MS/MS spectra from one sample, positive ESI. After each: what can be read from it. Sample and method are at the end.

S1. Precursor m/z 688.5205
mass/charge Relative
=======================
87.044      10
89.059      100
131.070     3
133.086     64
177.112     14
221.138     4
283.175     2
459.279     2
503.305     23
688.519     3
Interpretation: Level 3: related to the [M+NH4]+ ion of Polidocanol, CCCCCCCCCCCCOCCOCCOCCOCCOCCOCCOCCOCCOCCO, with +C4H8O2 (+88.0524 Da). That gives C34H70O12 ([M+NH4]+). The scaffold is a hypothesis. RT = 10.7 min.
Assigned peaks: 688.519: precursor; 503.305: C22H47O12+; 459.279: C20H43O11+; 283.175: C12H27O7+; 221.138: C10H21O5+; 177.112: C8H17O4+; 131.070: C6H11O3+; 89.059: C4H9O2+; 87.044: C4H7O2+

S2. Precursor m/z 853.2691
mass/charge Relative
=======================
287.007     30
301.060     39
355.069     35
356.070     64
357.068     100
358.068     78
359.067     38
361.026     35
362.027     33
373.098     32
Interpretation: Not annotated. RT = 10.6 min

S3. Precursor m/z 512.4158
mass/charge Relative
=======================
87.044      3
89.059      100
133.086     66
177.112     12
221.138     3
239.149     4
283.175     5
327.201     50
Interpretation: Ion C26H58NO8+, likely [M+NH4]+ of C26H54O8; structure open. Likely class: Organooxygen compounds. RT = 10.8 min.
Structure candidates for C26H54O8 [M+NH4]+, most likely first: 30% Dodecylheptaglycol, CCCCCCCCCCCCOCCOCCOCCOCCOCCOCCOCCO; 5% CCCCCCCCCCC(C)OCCOCCOCCOCCOCCOCCOCCO (in silico); 65% not listed
Assigned peaks: 327.201: C14H31O8+; 283.175: C12H27O7+; 239.149: C10H23O6+; 177.112: C8H17O4+; 89.059: C4H9O2+

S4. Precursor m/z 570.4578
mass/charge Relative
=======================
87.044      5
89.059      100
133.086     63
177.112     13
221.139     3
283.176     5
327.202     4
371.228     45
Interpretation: Ion C29H64NO9+, likely [M+NH4]+ of C29H60O9; structure open. Likely class: Organooxygen compounds. RT = 10.9 min.
Structure candidates for C29H60O9 [M+NH4]+, most likely first: 26% CCCCCCCCCCCC(C)OCCOCCOCCOCCOCCOCCOCCOCCO; 14% CCCCCCCCCCCCCOCCOCCOCCOCCOCCOCCOCCOCCO; 4% CCCCCCCCCCC(CC)OCCOCCOCCOCCOCCOCCOCCOCCO (in silico); 3% CCCCCCC(CCCCCC)OCCOCCOCCOCCOCCOCCOCCOCCO (in silico); 53% not listed
Assigned peaks: 371.228: C16H35O9+; 327.202: C14H31O8+; 177.112: C8H17O4+; 89.059: C4H9O2+; 87.044: C4H7O2+

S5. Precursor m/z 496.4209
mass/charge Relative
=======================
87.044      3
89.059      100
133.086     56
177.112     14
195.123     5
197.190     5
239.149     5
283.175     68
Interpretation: Ion C26H58NO7+, likely [M+NH4]+ of C26H54O7; structure open. Likely class: Organooxygen compounds. RT = 10.6 min.
Structure candidates for C26H54O7 [M+NH4]+, most likely first: 30% 3,6,9,12,15,18-Hexaoxadotriacontan-1-ol, CCCCCCCCCCCCCCOCCOCCOCCOCCOCCOCCO; 7% CCCCCCCCCCCCC(C)OCCOCCOCCOCCOCCOCCO (in silico); 63% not listed
Assigned peaks: 283.175: C12H27O7+; 239.149: C10H23O6+; 197.190: C13H25O+; 195.123: C8H19O5+

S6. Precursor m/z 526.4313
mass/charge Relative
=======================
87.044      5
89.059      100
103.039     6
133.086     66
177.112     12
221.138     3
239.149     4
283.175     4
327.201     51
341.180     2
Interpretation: Ion C27H60NO8+, likely [M+NH4]+ of C27H56O8; structure open. Likely class: Organooxygen compounds. RT = 10.8 min.
Structure candidates for C27H56O8 [M+NH4]+, most likely first: 19% CCCCCCCCCCCCCOCCOCCOCCOCCOCCOCCOCCO; 10% CCCCCCCCCCCC(C)OCCOCCOCCOCCOCCOCCOCCO (in silico); 71% not listed
Assigned peaks: 327.201: C14H31O8+; 283.175: C12H27O7+; 239.149: C10H23O6+; 103.039: C4H7O3+; 87.044: C4H7O2+

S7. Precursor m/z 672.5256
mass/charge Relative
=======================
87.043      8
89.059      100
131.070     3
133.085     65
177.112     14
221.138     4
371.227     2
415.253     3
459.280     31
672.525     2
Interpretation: Ion C34H74NO11+, likely [M+NH4]+ of C34H70O11; structure open. Likely class: Organooxygen compounds. RT = 10.7 min.
Structure candidates for C34H70O11 [M+NH4]+, most likely first: 28% CCCCCCCCCCCCCCOCCOCCOCCOCCOCCOCCOCCOCCOCCOCCO; 5% CCCCCCCCCCCCC(C)OCCOCCOCCOCCOCCOCCOCCOCCOCCOCCO (in silico); 67% not listed
Assigned peaks: 672.525: precursor; 459.280: C20H43O11+; 221.138: C10H21O5+; 177.112: C8H17O4+; 89.059: C4H9O2+; 87.043: C4H7O2+

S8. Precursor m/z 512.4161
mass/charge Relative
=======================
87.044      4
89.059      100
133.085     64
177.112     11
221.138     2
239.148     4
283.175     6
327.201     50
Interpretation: Ion C26H58NO8+, likely [M+NH4]+ of C26H54O8; structure open. Likely class: Organooxygen compounds. RT = 10.7 min.
Structure candidates for C26H54O8 [M+NH4]+, most likely first: 30% Dodecylheptaglycol, CCCCCCCCCCCCOCCOCCOCCOCCOCCOCCOCCO; 5% CCCCCCCCCCC(C)OCCOCCOCCOCCOCCOCCOCCO (in silico); 65% not listed
Assigned peaks: 327.201: C14H31O8+; 283.175: C12H27O7+; 177.112: C8H17O4+; 89.059: C4H9O2+

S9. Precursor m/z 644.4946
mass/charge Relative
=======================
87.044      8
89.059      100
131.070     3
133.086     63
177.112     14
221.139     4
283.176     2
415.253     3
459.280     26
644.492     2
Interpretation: Level 3: related to the [M+NH4]+ ion of Polidocanol, CCCCCCCCCCCCOCCOCCOCCOCCOCCOCCOCCOCCOCCO, with +C2H4O (+44.0262 Da). So [M+NH4]+ of C32H66O11. The formula is firmer than the structure. RT = 10.7 min.
Assigned peaks: 644.492: precursor; 459.280: C20H43O11+; 415.253: C18H39O10+; 221.139: C10H21O5+; 177.112: C8H17O4+; 131.070: C6H11O3+; 89.059: C4H9O2+; 87.044: C4H7O2+

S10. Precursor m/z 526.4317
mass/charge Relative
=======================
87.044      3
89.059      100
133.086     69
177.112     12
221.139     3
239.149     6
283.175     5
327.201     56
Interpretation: Ion C27H60NO8+, likely [M+NH4]+ of C27H56O8; structure open. Likely class: Organooxygen compounds. RT = 10.6 min.
Structure candidates for C27H56O8 [M+NH4]+, most likely first: 19% CCCCCCCCCCCCCOCCOCCOCCOCCOCCOCCOCCO; 10% CCCCCCCCCCCC(C)OCCOCCOCCOCCOCCOCCOCCO (in silico); 71% not listed
Assigned peaks: 327.201: C14H31O8+; 283.175: C12H27O7+; 239.149: C10H23O6+

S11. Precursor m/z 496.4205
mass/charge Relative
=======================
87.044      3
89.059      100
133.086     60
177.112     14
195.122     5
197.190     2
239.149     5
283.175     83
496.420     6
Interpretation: Ion C26H58NO7+, likely [M+NH4]+ of C26H54O7; structure open. Likely class: Organooxygen compounds. RT = 10.8 min.
Structure candidates for C26H54O7 [M+NH4]+, most likely first: 30% 3,6,9,12,15,18-Hexaoxadotriacontan-1-ol, CCCCCCCCCCCCCCOCCOCCOCCOCCOCCOCCO; 7% CCCCCCCCCCCCC(C)OCCOCCOCCOCCOCCOCCO (in silico); 63% not listed
Assigned peaks: 496.420: precursor; 283.175: C12H27O7+; 239.149: C10H23O6+; 195.122: C8H19O5+

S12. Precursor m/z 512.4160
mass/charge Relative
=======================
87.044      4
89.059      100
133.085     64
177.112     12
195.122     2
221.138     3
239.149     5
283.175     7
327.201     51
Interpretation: Ion C26H58NO8+, likely [M+NH4]+ of C26H54O8; structure open. Likely class: Organooxygen compounds. RT = 10.5 min.
Structure candidates for C26H54O8 [M+NH4]+, most likely first: 30% Dodecylheptaglycol, CCCCCCCCCCCCOCCOCCOCCOCCOCCOCCOCCO; 5% CCCCCCCCCCC(C)OCCOCCOCCOCCOCCOCCOCCO (in silico); 65% not listed
Assigned peaks: 327.201: C14H31O8+; 283.175: C12H27O7+; 239.149: C10H23O6+; 177.112: C8H17O4+; 89.059: C4H9O2+; 87.044: C4H7O2+

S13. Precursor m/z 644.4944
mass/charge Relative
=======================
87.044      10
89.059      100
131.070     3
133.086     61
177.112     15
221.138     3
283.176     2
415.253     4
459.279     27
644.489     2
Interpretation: Ion C32H70NO11+, likely [M+NH4]+ of C32H66O11; structure open. Likely class: Organooxygen compounds. RT = 10.5 min.
Structure candidates for C32H66O11 [M+NH4]+, most likely first: 37% CCCCCCCCCCCCOCCOCCOCCOCCOCCOCCOCCOCCOCCOCCO; 6% CC(C)CC(C)CC(CC(C)C)OCCOCCOCCOCCOCCOCCOCCOCCOCCOCCO; 4% CCCCCCCCCCC(C)OCCOCCOCCOCCOCCOCCOCCOCCOCCOCCO (in silico); 53% not listed
Assigned peaks: 644.489: precursor; 459.279: C20H43O11+; 177.112: C8H17O4+; 89.059: C4H9O2+; 87.044: C4H7O2+

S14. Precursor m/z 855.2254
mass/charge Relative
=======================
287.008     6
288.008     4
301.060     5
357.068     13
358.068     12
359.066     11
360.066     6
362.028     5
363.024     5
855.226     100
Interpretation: Unknown. RT = 10.9 min

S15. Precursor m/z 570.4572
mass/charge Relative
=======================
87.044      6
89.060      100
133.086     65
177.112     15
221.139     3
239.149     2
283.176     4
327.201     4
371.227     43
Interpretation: Ion C29H64NO9+, likely [M+NH4]+ of C29H60O9; structure open. Likely class: Organooxygen compounds. RT = 10.8 min.
Structure candidates for C29H60O9 [M+NH4]+, most likely first: 26% CCCCCCCCCCCC(C)OCCOCCOCCOCCOCCOCCOCCOCCO; 14% CCCCCCCCCCCCCOCCOCCOCCOCCOCCOCCOCCOCCO; 4% CCCCCCCCCCC(CC)OCCOCCOCCOCCOCCOCCOCCOCCO (in silico); 3% CCCCCCC(CCCCCC)OCCOCCOCCOCCOCCOCCOCCOCCO (in silico); 53% not listed
Assigned peaks: 371.227: C16H35O9+; 177.112: C8H17O4+; 89.060: C4H9O2+; 87.044: C4H7O2+

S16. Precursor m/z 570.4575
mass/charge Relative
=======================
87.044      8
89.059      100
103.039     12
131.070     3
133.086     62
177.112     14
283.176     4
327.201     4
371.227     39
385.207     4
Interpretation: Ion C29H64NO9+, likely [M+NH4]+ of C29H60O9; structure open. Likely class: Organooxygen compounds. RT = 10.7 min.
Structure candidates for C29H60O9 [M+NH4]+, most likely first: 26% CCCCCCCCCCCC(C)OCCOCCOCCOCCOCCOCCOCCOCCO; 14% CCCCCCCCCCCCCOCCOCCOCCOCCOCCOCCOCCOCCO; 4% CCCCCCCCCCC(CC)OCCOCCOCCOCCOCCOCCOCCOCCO (in silico); 3% CCCCCCC(CCCCCC)OCCOCCOCCOCCOCCOCCOCCOCCO (in silico); 53% not listed
Assigned peaks: 371.227: C16H35O9+; 177.112: C8H17O4+; 103.039: C4H7O3+; 89.059: C4H9O2+; 87.044: C4H7O2+

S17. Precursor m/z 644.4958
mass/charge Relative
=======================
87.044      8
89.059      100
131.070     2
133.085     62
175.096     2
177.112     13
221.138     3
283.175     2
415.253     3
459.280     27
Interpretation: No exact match. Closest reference: Polidocanol, CCCCCCCCCCCCOCCOCCOCCOCCOCCOCCOCCOCCOCCO ([M+NH4]+ 600.4681), shifted by +44.0262 (+C2H4O). Ion C32H70NO11+, neutral C32H66O11. The formula is firmer than the structure. RT = 10.6 min.
Assigned peaks: 459.280: C20H43O11+; 415.253: C18H39O10+; 283.175: C12H27O7+; 221.138: C10H21O5+; 177.112: C8H17O4+; 175.096: C8H15O4+; 131.070: C6H11O3+; 89.059: C4H9O2+; 87.044: C4H7O2+

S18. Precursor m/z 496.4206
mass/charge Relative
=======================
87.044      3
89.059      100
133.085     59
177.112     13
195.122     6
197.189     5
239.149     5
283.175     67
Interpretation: Ion C26H58NO7+, likely [M+NH4]+ of C26H54O7; structure open. Likely class: Organooxygen compounds. RT = 10.6 min.
Structure candidates for C26H54O7 [M+NH4]+, most likely first: 30% 3,6,9,12,15,18-Hexaoxadotriacontan-1-ol, CCCCCCCCCCCCCCOCCOCCOCCOCCOCCOCCO; 7% CCCCCCCCCCCCC(C)OCCOCCOCCOCCOCCOCCO (in silico); 63% not listed
Assigned peaks: 283.175: C12H27O7+; 239.149: C10H23O6+; 197.189: C13H25O+; 195.122: C8H19O5+

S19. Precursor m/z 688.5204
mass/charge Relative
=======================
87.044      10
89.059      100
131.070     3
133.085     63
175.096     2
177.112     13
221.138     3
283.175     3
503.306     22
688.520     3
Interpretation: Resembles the [M+NH4]+ spectrum of Polidocanol (CCCCCCCCCCCCOCCOCCOCCOCCOCCOCCOCCOCCOCCO, m/z 600.4681); the precursor differs by +C4H8O2. Formula C34H70O12, [M+NH4]+. The scaffold is a hypothesis. RT = 10.6 min.
Assigned peaks: 688.520: precursor; 503.306: C22H47O12+; 283.175: C12H27O7+; 221.138: C10H21O5+; 177.112: C8H17O4+; 175.096: C8H15O4+; 131.070: C6H11O3+; 89.059: C4H9O2+; 87.044: C4H7O2+

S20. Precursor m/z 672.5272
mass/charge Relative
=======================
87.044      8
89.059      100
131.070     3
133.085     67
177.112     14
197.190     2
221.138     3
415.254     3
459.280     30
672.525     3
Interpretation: Ion C34H74NO11+, likely [M+NH4]+ of C34H70O11; structure open. Likely class: Organooxygen compounds. RT = 10.6 min.
Structure candidates for C34H70O11 [M+NH4]+, most likely first: 28% CCCCCCCCCCCCCCOCCOCCOCCOCCOCCOCCOCCOCCOCCOCCO; 5% CCCCCCCCCCCCC(C)OCCOCCOCCOCCOCCOCCOCCOCCOCCOCCO (in silico); 67% not listed
Assigned peaks: 672.525: precursor; 459.280: C20H43O11+; 177.112: C8H17O4+; 89.059: C4H9O2+; 87.044: C4H7O2+

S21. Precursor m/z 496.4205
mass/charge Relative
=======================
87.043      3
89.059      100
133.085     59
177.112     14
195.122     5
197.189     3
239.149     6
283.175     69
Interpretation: Ion C26H58NO7+, likely [M+NH4]+ of C26H54O7; structure open. Likely class: Organooxygen compounds. RT = 10.8 min.
Structure candidates for C26H54O7 [M+NH4]+, most likely first: 30% 3,6,9,12,15,18-Hexaoxadotriacontan-1-ol, CCCCCCCCCCCCCCOCCOCCOCCOCCOCCOCCO; 7% CCCCCCCCCCCCC(C)OCCOCCOCCOCCOCCOCCO (in silico); 63% not listed
Assigned peaks: 283.175: C12H27O7+; 239.149: C10H23O6+; 195.122: C8H19O5+

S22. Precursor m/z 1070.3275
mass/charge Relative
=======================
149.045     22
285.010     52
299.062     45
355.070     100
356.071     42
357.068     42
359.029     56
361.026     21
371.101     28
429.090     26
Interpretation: No annotation. RT = 10.9 min

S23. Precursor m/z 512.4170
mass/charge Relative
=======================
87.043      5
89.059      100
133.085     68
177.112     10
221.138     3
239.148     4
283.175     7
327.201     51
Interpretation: Ion C26H58NO8+, likely [M+NH4]+ of C26H54O8; structure open. Likely class: Organooxygen compounds. RT = 10.6 min.
Structure candidates for C26H54O8 [M+NH4]+, most likely first: 30% Dodecylheptaglycol, CCCCCCCCCCCCOCCOCCOCCOCCOCCOCCOCCO; 5% CCCCCCCCCCC(C)OCCOCCOCCOCCOCCOCCOCCO (in silico); 65% not listed
Assigned peaks: 327.201: C14H31O8+; 283.175: C12H27O7+; 239.148: C10H23O6+; 177.112: C8H17O4+; 89.059: C4H9O2+; 87.043: C4H7O2+

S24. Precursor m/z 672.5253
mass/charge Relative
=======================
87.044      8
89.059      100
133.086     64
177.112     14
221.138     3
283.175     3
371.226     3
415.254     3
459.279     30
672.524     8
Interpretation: Ion C34H74NO11+, likely [M+NH4]+ of C34H70O11; structure open. Likely class: Organooxygen compounds. RT = 10.8 min.
Structure candidates for C34H70O11 [M+NH4]+, most likely first: 28% CCCCCCCCCCCCCCOCCOCCOCCOCCOCCOCCOCCOCCOCCOCCO; 5% CCCCCCCCCCCCC(C)OCCOCCOCCOCCOCCOCCOCCOCCOCCOCCO (in silico); 67% not listed
Assigned peaks: 672.524: precursor; 459.279: C20H43O11+; 177.112: C8H17O4+; 89.059: C4H9O2+; 87.044: C4H7O2+

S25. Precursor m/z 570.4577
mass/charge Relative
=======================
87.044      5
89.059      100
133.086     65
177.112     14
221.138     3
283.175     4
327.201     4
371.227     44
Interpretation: Ion C29H64NO9+, likely [M+NH4]+ of C29H60O9; structure open. Likely class: Organooxygen compounds. RT = 10.6 min.
Structure candidates for C29H60O9 [M+NH4]+, most likely first: 26% CCCCCCCCCCCC(C)OCCOCCOCCOCCOCCOCCOCCOCCO; 14% CCCCCCCCCCCCCOCCOCCOCCOCCOCCOCCOCCOCCO; 4% CCCCCCCCCCC(CC)OCCOCCOCCOCCOCCOCCOCCOCCO (in silico); 3% CCCCCCC(CCCCCC)OCCOCCOCCOCCOCCOCCOCCOCCO (in silico); 53% not listed
Assigned peaks: 371.227: C16H35O9+; 327.201: C14H31O8+; 283.175: C12H27O7+; 177.112: C8H17O4+; 89.059: C4H9O2+; 87.044: C4H7O2+

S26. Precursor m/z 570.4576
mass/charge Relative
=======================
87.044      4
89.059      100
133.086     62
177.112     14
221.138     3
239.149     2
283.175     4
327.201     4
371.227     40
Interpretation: Ion C29H64NO9+, likely [M+NH4]+ of C29H60O9; structure open. Likely class: Organooxygen compounds. RT = 10.6 min.
Structure candidates for C29H60O9 [M+NH4]+, most likely first: 26% CCCCCCCCCCCC(C)OCCOCCOCCOCCOCCOCCOCCOCCO; 14% CCCCCCCCCCCCCOCCOCCOCCOCCOCCOCCOCCOCCO; 4% CCCCCCCCCCC(CC)OCCOCCOCCOCCOCCOCCOCCOCCO (in silico); 3% CCCCCCC(CCCCCC)OCCOCCOCCOCCOCCOCCOCCOCCO (in silico); 53% not listed
Assigned peaks: 371.227: C16H35O9+; 327.201: C14H31O8+; 283.175: C12H27O7+; 177.112: C8H17O4+; 89.059: C4H9O2+; 87.044: C4H7O2+

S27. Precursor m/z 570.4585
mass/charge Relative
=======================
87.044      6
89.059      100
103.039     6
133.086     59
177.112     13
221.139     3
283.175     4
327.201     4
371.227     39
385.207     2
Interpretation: Ion C29H64NO9+, likely [M+NH4]+ of C29H60O9; structure open. Likely class: Organooxygen compounds. RT = 10.8 min.
Structure candidates for C29H60O9 [M+NH4]+, most likely first: 26% CCCCCCCCCCCC(C)OCCOCCOCCOCCOCCOCCOCCOCCO; 14% CCCCCCCCCCCCCOCCOCCOCCOCCOCCOCCOCCOCCO; 4% CCCCCCCCCCC(CC)OCCOCCOCCOCCOCCOCCOCCOCCO (in silico); 3% CCCCCCC(CCCCCC)OCCOCCOCCOCCOCCOCCOCCOCCO (in silico); 53% not listed
Assigned peaks: 371.227: C16H35O9+; 327.201: C14H31O8+; 177.112: C8H17O4+; 103.039: C4H7O3+; 89.059: C4H9O2+; 87.044: C4H7O2+

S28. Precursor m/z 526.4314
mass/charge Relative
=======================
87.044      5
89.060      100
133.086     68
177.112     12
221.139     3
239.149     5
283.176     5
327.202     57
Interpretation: Ion C27H60NO8+, likely [M+NH4]+ of C27H56O8; structure open. Likely class: Organooxygen compounds. RT = 10.9 min.
Structure candidates for C27H56O8 [M+NH4]+, most likely first: 19% CCCCCCCCCCCCCOCCOCCOCCOCCOCCOCCOCCO; 10% CCCCCCCCCCCC(C)OCCOCCOCCOCCOCCOCCOCCO (in silico); 71% not listed
Assigned peaks: 327.202: C14H31O8+; 239.149: C10H23O6+; 87.044: C4H7O2+

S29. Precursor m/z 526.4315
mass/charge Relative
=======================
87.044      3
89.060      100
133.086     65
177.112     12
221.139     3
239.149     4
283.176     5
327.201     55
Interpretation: Ion C27H60NO8+, likely [M+NH4]+ of C27H56O8; structure open. Likely class: Organooxygen compounds. RT = 10.6 min.
Structure candidates for C27H56O8 [M+NH4]+, most likely first: 19% CCCCCCCCCCCCCOCCOCCOCCOCCOCCOCCOCCO; 10% CCCCCCCCCCCC(C)OCCOCCOCCOCCOCCOCCOCCO (in silico); 71% not listed
Assigned peaks: 327.201: C14H31O8+; 239.149: C10H23O6+

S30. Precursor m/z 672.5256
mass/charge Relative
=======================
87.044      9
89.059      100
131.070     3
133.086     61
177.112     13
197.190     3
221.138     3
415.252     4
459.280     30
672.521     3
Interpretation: Ion C34H74NO11+, likely [M+NH4]+ of C34H70O11; structure open. Likely class: Organooxygen compounds. RT = 10.5 min.
Structure candidates for C34H70O11 [M+NH4]+, most likely first: 28% CCCCCCCCCCCCCCOCCOCCOCCOCCOCCOCCOCCOCCOCCOCCO; 5% CCCCCCCCCCCCC(C)OCCOCCOCCOCCOCCOCCOCCOCCOCCOCCO (in silico); 67% not listed
Assigned peaks: 672.521: precursor; 459.280: C20H43O11+; 177.112: C8H17O4+; 89.059: C4H9O2+; 87.044: C4H7O2+

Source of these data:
Instrument: Orbitrap ID-X
Study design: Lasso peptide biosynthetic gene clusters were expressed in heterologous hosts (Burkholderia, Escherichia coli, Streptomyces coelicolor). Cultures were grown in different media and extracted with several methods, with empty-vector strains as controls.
Run type: standard
Method: Orbitrap ID-X LC-MS/MS
Title: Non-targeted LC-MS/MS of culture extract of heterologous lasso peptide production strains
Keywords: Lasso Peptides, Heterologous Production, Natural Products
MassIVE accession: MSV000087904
